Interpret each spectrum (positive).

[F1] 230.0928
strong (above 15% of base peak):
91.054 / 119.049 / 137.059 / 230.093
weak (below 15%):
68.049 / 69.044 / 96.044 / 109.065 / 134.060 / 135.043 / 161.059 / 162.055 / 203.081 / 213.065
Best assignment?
Level 4: C12H11N3O2 | [M+H]+. RT 2.0 min.
Peak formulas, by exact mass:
  m/z 230.093 C12H12N3O2+ (precursor)
  m/z 213.065 C12H9N2O2+ (NH3 lost)
  m/z 203.081 C11H11N2O2+ (HCN lost)
  m/z 162.055 C9H8NO2+ (C3H4N2 lost)
  m/z 161.059 C10H9O2+ (C2H3N3 lost)
  m/z 137.059 C8H9O2+ (C4H3N3 lost)
  m/z 135.043 C8H7O2+ (C4H5N3 lost)
  m/z 119.049 C8H7O+
  m/z 91.054 C7H7+
  m/z 69.044 C3H5N2+
  m/z 68.049 C4H6N+

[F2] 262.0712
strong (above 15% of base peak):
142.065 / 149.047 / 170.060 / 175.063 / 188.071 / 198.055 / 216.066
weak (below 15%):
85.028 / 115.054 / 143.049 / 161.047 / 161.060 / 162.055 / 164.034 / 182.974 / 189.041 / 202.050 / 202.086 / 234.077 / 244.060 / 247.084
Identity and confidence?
Ion C13H12NO5+, likely [M+H]+ of C13H11NO5; structure open. RT 2.1 min.
Peak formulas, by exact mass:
  m/z 234.077 C12H12NO4+ (CO lost)
  m/z 216.066 C12H10NO3+ (CH2O2 lost)
  m/z 202.050 C11H8NO3+ (C2H4O2 lost)
  m/z 198.055 C12H8NO2+ (CH2O2 + H2O lost)
  m/z 188.071 C11H10NO2+ (C2H2O3 lost)
  m/z 175.063 C10H9NO2+•
  m/z 170.060 C11H8NO+ (C2H4O4 lost)
  m/z 164.034 C8H6NO3+ (C5H6O2 lost)
  m/z 162.055 C9H8NO2+
  m/z 149.047 C8H7NO2+•
  m/z 143.049 C10H7O+
  m/z 142.065 C10H8N+
  m/z 115.054 C9H7+
  m/z 85.028 C4H5O2+

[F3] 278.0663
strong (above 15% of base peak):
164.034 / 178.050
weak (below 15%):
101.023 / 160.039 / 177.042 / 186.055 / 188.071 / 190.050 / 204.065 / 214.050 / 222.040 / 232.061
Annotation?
The ion is C13H12NO6+. RT 2.1 min.
Peak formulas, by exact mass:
  m/z 232.061 C12H10NO4+ (CH2O2 lost)
  m/z 222.040 C10H8NO5+ (C3H4O lost)
  m/z 214.050 C12H8NO3+ (CH2O2 + H2O lost)
  m/z 204.065 C11H10NO3+ (C2H2O3 lost)
  m/z 188.071 C11H10NO2+ (C2H2O4 lost)
  m/z 186.055 C11H8NO2+ (C2H4O4 lost)
  m/z 178.050 C9H8NO3+
  m/z 164.034 C8H6NO3+

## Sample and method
Organism: Piper
Mass spectrometer: Orbitrap ID-X
Preparation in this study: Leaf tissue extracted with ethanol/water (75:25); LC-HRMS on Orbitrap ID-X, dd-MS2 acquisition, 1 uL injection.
Sample: material: leaf; method: LC-HRMS Orbitrap ID-X, dd-MS2, 1 uL injection; extract: ethanol/water 75:25
Data set: Piper Plants LC-HRMS Screening
Accession: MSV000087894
